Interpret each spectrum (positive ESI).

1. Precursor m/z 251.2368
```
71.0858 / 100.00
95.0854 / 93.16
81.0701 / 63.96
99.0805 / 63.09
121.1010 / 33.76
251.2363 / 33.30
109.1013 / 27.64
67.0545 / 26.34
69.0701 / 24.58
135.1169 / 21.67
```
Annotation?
Composition C17H31O+; not identified further. Retention time: 411 s.
Peak formulas, by exact mass: 251.2363 precursor; 135.1169 C10H15+; 121.1010 C9H13+; 109.1013 C8H13+; 99.0805 C6H11O+; 95.0854 C7H11+; 81.0701 C6H9+; 71.0858 C5H11+; 69.0701 C5H9+; 67.0545 C5H7+

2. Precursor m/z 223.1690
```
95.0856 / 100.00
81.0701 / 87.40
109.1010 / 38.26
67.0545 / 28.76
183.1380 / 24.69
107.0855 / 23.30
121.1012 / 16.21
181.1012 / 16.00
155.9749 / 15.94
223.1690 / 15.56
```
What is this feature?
Composition C14H23O2+; not identified further. Retention time: 413 s.
Peak formulas, by exact mass: 223.1690 precursor; 183.1380 C11H19O2+ (C3H4 lost); 121.1012 C9H13+; 109.1010 C8H13+; 107.0855 C8H11+; 95.0856 C7H11+; 81.0701 C6H9+; 67.0545 C5H7+

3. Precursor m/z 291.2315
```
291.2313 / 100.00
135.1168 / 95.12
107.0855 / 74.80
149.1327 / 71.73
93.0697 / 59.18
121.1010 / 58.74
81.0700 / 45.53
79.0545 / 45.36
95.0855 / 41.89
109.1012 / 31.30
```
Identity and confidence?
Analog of FA 18:4 ethyl ester; mass difference -14.0157, -CH2. Formula C19H30O2, [M+H]+. Probably one CH2 fewer (demethylated form or lower homolog); the site is not known. The formula is firmer than the structure. Retention time: 416 s.
Peak formulas, by exact mass: 291.2313 precursor; 149.1327 C11H17+; 135.1168 C10H15+; 121.1010 C9H13+; 109.1012 C8H13+; 107.0855 C8H11+; 95.0855 C7H11+; 93.0697 C7H9+; 81.0700 C6H9+; 79.0545 C6H7+

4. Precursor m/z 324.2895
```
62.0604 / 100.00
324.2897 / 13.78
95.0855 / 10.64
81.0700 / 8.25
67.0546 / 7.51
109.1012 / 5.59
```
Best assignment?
[M+H]+ of NAE 18:2, C20H37NO2. Retention time: 418 s.
Peak formulas, by exact mass: 324.2897 precursor; 109.1012 C8H13+; 95.0855 C7H11+; 81.0700 C6H9+; 67.0546 C5H7+; 62.0604 C2H8NO+

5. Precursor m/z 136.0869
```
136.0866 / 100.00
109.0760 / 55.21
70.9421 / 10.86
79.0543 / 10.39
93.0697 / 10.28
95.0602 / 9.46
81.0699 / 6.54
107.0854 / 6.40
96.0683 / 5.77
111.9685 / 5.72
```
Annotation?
Composition C7H10N3+; not identified further. Retention time: 420 s.
Peak formulas, by exact mass: 136.0866 precursor; 109.0760 C6H9N2+ (HCN lost); 95.0602 C5H7N2+ (C2H3N lost); 81.0699 C6H9+ (CHN3 lost); 79.0543 C6H7+ (CH3N3 lost)

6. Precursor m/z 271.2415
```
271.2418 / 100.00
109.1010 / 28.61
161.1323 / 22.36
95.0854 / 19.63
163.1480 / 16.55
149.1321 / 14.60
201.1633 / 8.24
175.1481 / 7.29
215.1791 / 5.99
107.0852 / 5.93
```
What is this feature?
Composition C20H31+; not identified further. Retention time: 420 s.
Possible structures (probability): mestanolone m, CC12CCC(O)CC1CCC1C2CCC2(C)C1CCC2(C)O as [M+H-2H2O]+, p=0.06; Sandaracopimarinol, C=CC1(C)C=C2CCC3C(C)(CO)CCCC3(C)C2CC1 as [M+H-H2O]+, p=0.05; other, p=0.89
Peak formulas, by exact mass: 271.2418 precursor; 215.1791 C16H23+ (C4H8 lost); 201.1633 C15H21+ (C5H10 lost); 175.1481 C13H19+ (C7H12 lost); 163.1480 C12H19+; 161.1323 C12H17+; 149.1321 C11H17+; 109.1010 C8H13+; 107.0852 C8H11+; 95.0854 C7H11+

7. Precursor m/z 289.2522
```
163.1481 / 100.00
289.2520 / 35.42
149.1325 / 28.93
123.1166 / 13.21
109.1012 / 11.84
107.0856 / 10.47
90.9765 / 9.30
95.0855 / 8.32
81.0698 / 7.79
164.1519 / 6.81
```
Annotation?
Composition C20H33O+; not identified further. Retention time: 422 s.
Peak formulas, by exact mass: 289.2520 precursor; 163.1481 C12H19+; 149.1325 C11H17+; 123.1166 C9H15+; 109.1012 C8H13+; 107.0856 C8H11+; 95.0855 C7H11+; 81.0698 C6H9+

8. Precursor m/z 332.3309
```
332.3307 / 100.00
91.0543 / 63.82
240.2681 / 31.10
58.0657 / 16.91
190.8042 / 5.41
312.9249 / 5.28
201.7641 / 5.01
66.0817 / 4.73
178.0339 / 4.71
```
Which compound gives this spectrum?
Benzyl-dimethyl-tetradecylammonium, CCCCCCCCCCCCCC[N+](C)(C)Cc1ccccc1 or a close isomer (C23H42N, [M]+). Likely class: Benzene and substituted derivatives. Retention time: 423 s.
Possible structures for C23H42N [M]+ (probability): Benzyl-dimethyl-tetradecylammonium, CCCCCCCCCCCCCC[N+](C)(C)Cc1ccccc1, p=0.94; other, p=0.06
Peak formulas, by exact mass: 332.3307 precursor; 240.2681 C16H34N+ (C7H8 lost); 91.0543 C7H7+; 58.0657 C3H8N+

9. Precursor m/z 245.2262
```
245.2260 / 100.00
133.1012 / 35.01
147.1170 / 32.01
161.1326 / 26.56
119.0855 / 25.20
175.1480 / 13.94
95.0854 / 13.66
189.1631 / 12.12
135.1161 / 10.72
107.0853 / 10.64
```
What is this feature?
Composition C18H29+; not identified further. Retention time: 424 s.
Peak formulas, by exact mass: 245.2260 precursor; 189.1631 C14H21+ (C4H8 lost); 175.1480 C13H19+ (C5H10 lost); 161.1326 C12H17+ (C6H12 lost); 147.1170 C11H15+ (C7H14 lost); 135.1161 C10H15+; 133.1012 C10H13+; 119.0855 C9H11+; 107.0853 C8H11+; 95.0854 C7H11+

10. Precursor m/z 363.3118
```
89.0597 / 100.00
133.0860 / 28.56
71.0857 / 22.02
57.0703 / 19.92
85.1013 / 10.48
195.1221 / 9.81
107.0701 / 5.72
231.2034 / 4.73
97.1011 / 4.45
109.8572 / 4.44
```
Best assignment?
Tentative: 3,6,9,12-Tetraoxatetracosan-1-ol (C20H42O5, [M+H]+), C(O)COCCOCCOCCOCCCCCCCCCCCC, or a close isomer. Chain, branch and double-bond positions are not determined. Retention time: 430 s.
Peak formulas, by exact mass: 195.1221 C8H19O5+; 107.0701 C4H11O3+; 97.1011 C7H13+; 85.1013 C6H13+; 71.0857 C5H11+; 57.0703 C4H9+

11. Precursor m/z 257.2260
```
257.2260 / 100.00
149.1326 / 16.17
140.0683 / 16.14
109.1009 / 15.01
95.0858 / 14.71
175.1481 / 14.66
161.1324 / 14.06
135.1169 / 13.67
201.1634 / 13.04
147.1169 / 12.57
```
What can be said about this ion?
Composition C19H29+; not identified further. Retention time: 440 s.
Peak formulas, by exact mass: 257.2260 precursor; 201.1634 C15H21+ (C4H8 lost); 175.1481 C13H19+ (C6H10 lost); 161.1324 C12H17+ (C7H12 lost); 149.1326 C11H17+; 147.1169 C11H15+; 135.1169 C10H15+; 109.1009 C8H13+; 95.0858 C7H11+

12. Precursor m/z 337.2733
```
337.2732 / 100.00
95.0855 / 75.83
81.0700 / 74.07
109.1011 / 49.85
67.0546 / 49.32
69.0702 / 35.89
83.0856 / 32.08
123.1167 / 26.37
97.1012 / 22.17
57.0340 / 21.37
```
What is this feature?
Composition C21H37O3+; not identified further. Retention time: 441 s.
Peak formulas, by exact mass: 337.2732 precursor; 123.1167 C9H15+; 109.1011 C8H13+; 97.1012 C7H13+; 95.0855 C7H11+; 83.0856 C6H11+; 81.0700 C6H9+; 69.0702 C5H9+; 67.0546 C5H7+; 57.0340 C3H5O+

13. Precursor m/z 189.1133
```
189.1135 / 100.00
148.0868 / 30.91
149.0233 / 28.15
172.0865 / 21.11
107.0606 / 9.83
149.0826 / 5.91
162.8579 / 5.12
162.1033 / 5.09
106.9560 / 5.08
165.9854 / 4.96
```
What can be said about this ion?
Composition C10H13N4+; not identified further. Retention time: 442 s.
Peak formulas, by exact mass: 189.1135 precursor; 172.0865 C10H10N3+ (NH3 lost); 162.1033 C9H12N3+ (HCN lost); 149.0826 C7H9N4+ (C3H4 lost); 148.0868 C8H10N3+ (C2H3N lost); 107.0606 C6H7N2+ (C4H6N2 lost)

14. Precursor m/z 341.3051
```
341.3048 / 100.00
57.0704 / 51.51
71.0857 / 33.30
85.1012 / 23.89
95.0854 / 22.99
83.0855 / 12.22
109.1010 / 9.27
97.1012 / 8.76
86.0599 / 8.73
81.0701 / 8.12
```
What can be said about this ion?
Composition C21H41O3+; not identified further. Likely class: Glycerolipids. Retention time: 444 s.
Peak formulas, by exact mass: 341.3048 precursor; 109.1010 C8H13+; 97.1012 C7H13+; 95.0854 C7H11+; 85.1012 C6H13+; 83.0855 C6H11+; 81.0701 C6H9+; 71.0857 C5H11+; 57.0704 C4H9+

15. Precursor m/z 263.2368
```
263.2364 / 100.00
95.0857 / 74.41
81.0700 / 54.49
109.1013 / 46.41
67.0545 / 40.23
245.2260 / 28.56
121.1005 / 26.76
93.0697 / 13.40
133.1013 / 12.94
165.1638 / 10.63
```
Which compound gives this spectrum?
Composition C18H31O+; not identified further. Retention time: 448 s.
Peak formulas, by exact mass: 263.2364 precursor; 245.2260 C18H29+ (H2O lost); 165.1638 C12H21+ (C6H10O lost); 133.1013 C10H13+; 121.1005 C9H13+; 109.1013 C8H13+; 95.0857 C7H11+; 93.0697 C7H9+; 81.0700 C6H9+; 67.0545 C5H7+

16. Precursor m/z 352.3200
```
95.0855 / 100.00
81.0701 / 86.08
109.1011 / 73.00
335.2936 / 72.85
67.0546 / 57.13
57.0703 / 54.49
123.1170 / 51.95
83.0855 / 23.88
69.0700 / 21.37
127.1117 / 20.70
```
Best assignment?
Likely formula C22H38O2 ([M+NH4]+, ion C22H42NO2+). Likely class: Fatty Acyls. Retention time: 451 s.
Peak formulas, by exact mass: 335.2936 C22H39O2+ (NH3 lost); 127.1117 C8H15O+; 123.1170 C9H15+; 109.1011 C8H13+; 95.0855 C7H11+; 83.0855 C6H11+; 81.0701 C6H9+; 69.0700 C5H9+; 67.0546 C5H7+; 57.0703 C4H9+

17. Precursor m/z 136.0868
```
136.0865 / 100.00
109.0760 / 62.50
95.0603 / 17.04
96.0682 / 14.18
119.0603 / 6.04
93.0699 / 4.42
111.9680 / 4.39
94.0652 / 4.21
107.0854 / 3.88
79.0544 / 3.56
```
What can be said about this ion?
Composition C7H10N3+; not identified further. Retention time: 452 s.
Peak formulas, by exact mass: 136.0865 precursor; 119.0603 C7H7N2+ (NH3 lost); 109.0760 C6H9N2+ (HCN lost); 95.0603 C5H7N2+ (C2H3N lost); 94.0652 C6H8N+ (CH2N2 lost); 79.0544 C6H7+ (CH3N3 lost)

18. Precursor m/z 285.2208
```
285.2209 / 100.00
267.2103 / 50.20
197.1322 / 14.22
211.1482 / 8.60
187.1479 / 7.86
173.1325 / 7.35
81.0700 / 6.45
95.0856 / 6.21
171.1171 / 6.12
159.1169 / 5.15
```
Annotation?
Composition C20H29O+; not identified further. Retention time: 456 s.
Peak formulas, by exact mass: 285.2209 precursor; 267.2103 C20H27+ (H2O lost); 211.1482 C16H19+ (C4H10O lost); 197.1322 C15H17+ (C5H12O lost); 187.1479 C14H19+ (C6H10O lost); 173.1325 C13H17+; 171.1171 C13H15+; 159.1169 C12H15+; 95.0856 C7H11+; 81.0700 C6H9+

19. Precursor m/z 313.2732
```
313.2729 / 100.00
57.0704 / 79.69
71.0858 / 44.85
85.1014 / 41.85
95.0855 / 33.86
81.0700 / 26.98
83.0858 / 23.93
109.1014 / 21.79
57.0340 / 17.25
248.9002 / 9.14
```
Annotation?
Composition C19H37O3+; not identified further. Likely class: Glycerolipids. Retention time: 459 s.
Peak formulas, by exact mass: 313.2729 precursor; 109.1014 C8H13+; 95.0855 C7H11+; 85.1014 C6H13+; 83.0858 C6H11+; 81.0700 C6H9+; 71.0858 C5H11+; 57.0704 C4H9+; 57.0340 C3H5O+

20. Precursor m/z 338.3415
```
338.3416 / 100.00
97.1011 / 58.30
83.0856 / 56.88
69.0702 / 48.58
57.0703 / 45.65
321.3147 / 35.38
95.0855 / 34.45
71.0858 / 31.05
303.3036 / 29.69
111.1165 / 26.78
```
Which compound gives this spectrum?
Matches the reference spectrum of FA 22:1 amide: C22H43NO, ion [M+H]+. The chain is known only by its carbons and double bonds. Compound class: fatty acid amide. Retention time: 463 s.
Peak formulas, by exact mass: 338.3416 precursor; 321.3147 C22H41O+ (NH3 lost); 303.3036 C22H39+ (H2O + NH3 lost); 111.1165 C8H15+; 97.1011 C7H13+; 95.0855 C7H11+; 83.0856 C6H11+; 71.0858 C5H11+; 69.0702 C5H9+; 57.0703 C4H9+

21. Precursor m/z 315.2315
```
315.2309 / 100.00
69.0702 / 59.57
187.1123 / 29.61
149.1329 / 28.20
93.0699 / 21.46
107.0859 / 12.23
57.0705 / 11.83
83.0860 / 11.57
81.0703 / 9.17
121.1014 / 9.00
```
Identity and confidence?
Composition C21H31O2+; not identified further. Retention time: 470 s.
Peak formulas, by exact mass: 315.2309 precursor; 187.1123 C13H15O+; 149.1329 C11H17+; 121.1014 C9H13+; 107.0859 C8H11+; 93.0699 C7H9+; 83.0860 C6H11+; 81.0703 C6H9+; 69.0702 C5H9+; 57.0705 C4H9+

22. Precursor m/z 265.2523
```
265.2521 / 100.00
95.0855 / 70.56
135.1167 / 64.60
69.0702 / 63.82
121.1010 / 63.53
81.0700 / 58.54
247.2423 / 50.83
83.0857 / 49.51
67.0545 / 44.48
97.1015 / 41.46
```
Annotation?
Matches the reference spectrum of FA 18:1: C18H34O2, ion [M+H-H2O]+. The chain is known only by its carbons and double bonds. (fatty acid). Retention time: 470 s.
Peak formulas, by exact mass: 265.2521 precursor; 247.2423 C18H31+ (H2O lost); 135.1167 C10H15+; 121.1010 C9H13+; 97.1015 C7H13+; 95.0855 C7H11+; 83.0857 C6H11+; 81.0700 C6H9+; 69.0702 C5H9+; 67.0545 C5H7+

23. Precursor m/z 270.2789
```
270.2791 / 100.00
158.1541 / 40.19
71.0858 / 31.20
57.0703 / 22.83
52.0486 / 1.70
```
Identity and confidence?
Likely formula C17H35NO ([M+H]+, ion C17H36NO+). Retention time: 472 s.
Possible structures for C17H35NO [M+H]+ (probability): N,N-bis(2-ethylhexyl)formamide, CCCCC(CC)CN(C=O)CC(CC)CCCC, p=0.28; N,N-dioctylformamide, CCCCCCCCN(C=O)CCCCCCCC, p=0.06; N-octylnonanamide, CCCCCCCCNC(=O)CCCCCCCC, p=0.04; other, p=0.62
Peak formulas, by exact mass: 270.2791 precursor; 158.1541 C9H20NO+; 71.0858 C5H11+; 57.0703 C4H9+

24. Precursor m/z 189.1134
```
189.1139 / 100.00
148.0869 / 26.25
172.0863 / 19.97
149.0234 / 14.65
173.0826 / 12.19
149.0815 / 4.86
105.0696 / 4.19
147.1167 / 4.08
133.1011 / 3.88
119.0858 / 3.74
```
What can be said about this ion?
Composition C10H13N4+; not identified further. Retention time: 473 s.
Peak formulas, by exact mass: 189.1139 precursor; 173.0826 C9H9N4+ (CH4 lost); 172.0863 C10H10N3+ (NH3 lost); 149.0815 C7H9N4+ (C3H4 lost); 148.0869 C8H10N3+ (C2H3N lost); 105.0696 C8H9+ (C2H4N4 lost)

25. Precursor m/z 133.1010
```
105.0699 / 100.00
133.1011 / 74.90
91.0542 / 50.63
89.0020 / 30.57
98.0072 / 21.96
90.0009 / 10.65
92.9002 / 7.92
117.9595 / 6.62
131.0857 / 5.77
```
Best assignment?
Composition C10H13+; not identified further. Retention time: 475 s.
Peak formulas, by exact mass: 133.1011 precursor; 105.0699 C8H9+ (C2H4 lost); 91.0542 C7H7+ (C3H6 lost)

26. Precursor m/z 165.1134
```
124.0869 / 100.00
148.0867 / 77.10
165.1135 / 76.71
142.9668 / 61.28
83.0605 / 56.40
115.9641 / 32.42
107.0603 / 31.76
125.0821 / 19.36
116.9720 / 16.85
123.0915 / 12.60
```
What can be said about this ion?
Composition C8H13N4+; not identified further. Retention time: 477 s.
Peak formulas, by exact mass: 165.1135 precursor; 148.0867 C8H10N3+ (NH3 lost); 125.0821 C5H9N4+ (C3H4 lost); 124.0869 C6H10N3+ (C2H3N lost); 123.0915 C7H11N2+ (CH2N2 lost); 107.0603 C6H7N2+ (C2H6N2 lost); 83.0605 C4H7N2+ (C4H6N2 lost)

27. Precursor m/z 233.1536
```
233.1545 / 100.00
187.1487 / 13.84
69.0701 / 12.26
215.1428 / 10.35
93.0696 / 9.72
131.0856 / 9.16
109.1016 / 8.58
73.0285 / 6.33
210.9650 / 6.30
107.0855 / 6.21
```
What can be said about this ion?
Composition C15H21O2+; not identified further. Retention time: 495 s.
Peak formulas, by exact mass: 233.1545 precursor; 215.1428 C15H19O+ (H2O lost); 187.1487 C14H19+ (CH2O2 lost); 131.0856 C10H11+; 109.1016 C8H13+; 107.0855 C8H11+; 93.0696 C7H9+; 73.0285 C3H5O2+; 69.0701 C5H9+

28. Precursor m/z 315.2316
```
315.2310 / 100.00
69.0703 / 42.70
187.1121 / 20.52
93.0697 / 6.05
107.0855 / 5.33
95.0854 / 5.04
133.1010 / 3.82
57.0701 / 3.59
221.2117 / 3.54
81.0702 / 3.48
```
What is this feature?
Composition C21H31O2+; not identified further. Retention time: 500 s.
Peak formulas, by exact mass: 315.2310 precursor; 187.1121 C13H15O+; 133.1010 C10H13+; 107.0855 C8H11+; 95.0854 C7H11+; 93.0697 C7H9+; 81.0702 C6H9+; 69.0703 C5H9+; 57.0701 C4H9+

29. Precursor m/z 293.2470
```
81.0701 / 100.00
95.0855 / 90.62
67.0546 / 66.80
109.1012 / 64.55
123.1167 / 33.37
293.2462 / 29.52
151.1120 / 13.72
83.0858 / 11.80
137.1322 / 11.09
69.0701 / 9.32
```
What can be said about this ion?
Composition C19H33O2+; not identified further. Likely class: Fatty Acyls. Retention time: 510 s.
Peak formulas, by exact mass: 293.2462 precursor; 151.1120 C10H15O+; 137.1322 C10H17+; 123.1167 C9H15+; 109.1012 C8H13+; 95.0855 C7H11+; 83.0858 C6H11+; 81.0701 C6H9+; 69.0701 C5H9+; 67.0546 C5H7+

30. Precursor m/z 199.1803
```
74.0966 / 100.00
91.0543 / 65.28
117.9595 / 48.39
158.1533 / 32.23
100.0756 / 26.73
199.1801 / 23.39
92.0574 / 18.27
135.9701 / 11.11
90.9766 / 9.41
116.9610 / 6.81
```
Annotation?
Composition C11H23N2O+; not identified further. Likely class: Organic carbonic acids and derivatives. Retention time: 523 s.
Peak formulas, by exact mass: 199.1801 precursor; 158.1533 C9H20NO+ (C2H3N lost); 100.0756 C5H10NO+ (C6H13N lost); 91.0543 C7H7+; 74.0966 C4H12N+

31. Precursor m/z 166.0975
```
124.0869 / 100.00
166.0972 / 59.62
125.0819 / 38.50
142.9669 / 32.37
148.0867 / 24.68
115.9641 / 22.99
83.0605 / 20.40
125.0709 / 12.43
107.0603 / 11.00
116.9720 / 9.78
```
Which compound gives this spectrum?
Likely formula C8H11N3O ([M+H]+, ion C8H12N3O+). Retention time: 526 s.
Peak formulas, by exact mass: 166.0972 precursor; 148.0867 C8H10N3+ (H2O lost); 125.0709 C6H9N2O+ (C2H3N lost); 124.0869 C6H10N3+ (C2H2O lost); 107.0603 C6H7N2+ (C2H5NO lost); 83.0605 C4H7N2+ (C4H5NO lost)

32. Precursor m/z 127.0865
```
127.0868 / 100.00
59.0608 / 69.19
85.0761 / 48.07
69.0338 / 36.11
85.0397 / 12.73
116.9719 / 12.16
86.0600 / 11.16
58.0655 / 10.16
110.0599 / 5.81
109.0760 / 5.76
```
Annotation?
Composition C6H11N2O+; not identified further. Retention time: 529 s.
Peak formulas, by exact mass: 127.0868 precursor; 110.0599 C6H8NO+ (NH3 lost); 109.0760 C6H9N2+ (H2O lost); 86.0600 C4H8NO+ (C2H3N lost); 85.0761 C4H9N2+ (C2H2O lost); 85.0397 C3H5N2O+ (C3H6 lost); 69.0338 C4H5O+ (C2H6N2 lost); 59.0608 C2H7N2+ (C4H4O lost); 58.0655 C3H8N+ (C3H3NO lost)

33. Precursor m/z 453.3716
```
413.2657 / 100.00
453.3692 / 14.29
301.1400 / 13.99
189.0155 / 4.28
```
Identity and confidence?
Unknown. Retention time: 543 s.

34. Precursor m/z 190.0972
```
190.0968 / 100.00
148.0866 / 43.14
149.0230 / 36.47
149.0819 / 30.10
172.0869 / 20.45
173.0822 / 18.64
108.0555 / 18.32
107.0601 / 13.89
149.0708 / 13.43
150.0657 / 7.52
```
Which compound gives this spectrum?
Composition C10H12N3O+; not identified further. Retention time: 546 s.
Peak formulas, by exact mass: 190.0968 precursor; 172.0869 C10H10N3+ (H2O lost); 150.0657 C7H8N3O+ (C3H4 lost); 149.0708 C8H9N2O+ (C2H3N lost); 148.0866 C8H10N3+ (C2H2O lost); 108.0555 C5H6N3+ (C5H6O lost); 107.0601 C6H7N2+ (C4H5NO lost)

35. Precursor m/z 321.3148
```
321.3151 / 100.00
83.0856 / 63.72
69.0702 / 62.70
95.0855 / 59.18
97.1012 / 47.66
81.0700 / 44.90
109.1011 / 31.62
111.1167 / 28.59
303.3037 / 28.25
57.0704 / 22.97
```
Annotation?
Composition C22H41O+; not identified further. Likely class: Fatty Acyls. Retention time: 546 s.
Peak formulas, by exact mass: 321.3151 precursor; 303.3037 C22H39+ (H2O lost); 111.1167 C8H15+; 109.1011 C8H13+; 97.1012 C7H13+; 95.0855 C7H11+; 83.0856 C6H11+; 81.0700 C6H9+; 69.0702 C5H9+; 57.0704 C4H9+

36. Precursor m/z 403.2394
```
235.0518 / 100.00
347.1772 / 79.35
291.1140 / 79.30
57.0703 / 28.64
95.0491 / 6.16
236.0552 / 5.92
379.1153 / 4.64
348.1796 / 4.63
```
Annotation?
Likely formula C24H35O3P ([M+H]+, ion C24H36O3P+). Likely class: Benzene and substituted derivatives. Retention time: 548 s.
Possible structures for C24H35O3P [M+H]+ (probability): CC(C)(C)c1ccc(OP(O)Oc2ccc(C(C)(C)C)cc2C(C)(C)C)cc1, p=0.12; CC(C)(C)c1ccc(OP(O)Oc2ccccc2C(C)(C)C)c(C(C)(C)C)c1, p=0.09; CCCCOP(Oc1ccc(C(C)(C)C)cc1)Oc1ccc(C(C)(C)C)cc1 (in silico), p=0.04; other, p=0.75
Peak formulas, by exact mass: 347.1772 C20H28O3P+ (C4H8 lost); 291.1140 C16H20O3P+; 235.0518 C12H12O3P+; 57.0703 C4H9+

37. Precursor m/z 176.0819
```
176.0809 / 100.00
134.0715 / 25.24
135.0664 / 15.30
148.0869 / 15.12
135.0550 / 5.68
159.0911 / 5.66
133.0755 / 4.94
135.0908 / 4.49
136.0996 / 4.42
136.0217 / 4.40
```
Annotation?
Composition C9H10N3O+; not identified further. Retention time: 552 s.
Peak formulas, by exact mass: 176.0809 precursor; 148.0869 C8H10N3+ (CO lost); 135.0550 C7H7N2O+ (C2H3N lost); 134.0715 C7H8N3+ (C2H2O lost); 133.0755 C8H9N2+ (HNCO lost)

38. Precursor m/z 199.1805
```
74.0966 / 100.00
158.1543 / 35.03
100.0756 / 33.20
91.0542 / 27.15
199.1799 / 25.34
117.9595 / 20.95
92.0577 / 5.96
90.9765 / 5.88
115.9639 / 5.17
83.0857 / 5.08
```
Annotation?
Composition C11H23N2O+; not identified further. Likely class: Organic carbonic acids and derivatives. Retention time: 553 s.
Peak formulas, by exact mass: 199.1799 precursor; 158.1543 C9H20NO+ (C2H3N lost); 100.0756 C5H10NO+ (C6H13N lost); 91.0542 C7H7+; 83.0857 C6H11+; 74.0966 C4H12N+

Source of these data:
Source given for the study: C57BL/6N
Acquired on: Q Exactive
Preparation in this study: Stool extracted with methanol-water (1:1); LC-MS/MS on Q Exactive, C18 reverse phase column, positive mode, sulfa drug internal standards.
Sample metadata: material: rodent bedding; time: pre sleep deprivation; latitude and longitude as deposited: 42.06 N, 87.67 W; method: C18 reverse phase, positive mode, Q Exactive; extract: methanol-water (1:1)
Dataset: ONR Primary - Stool
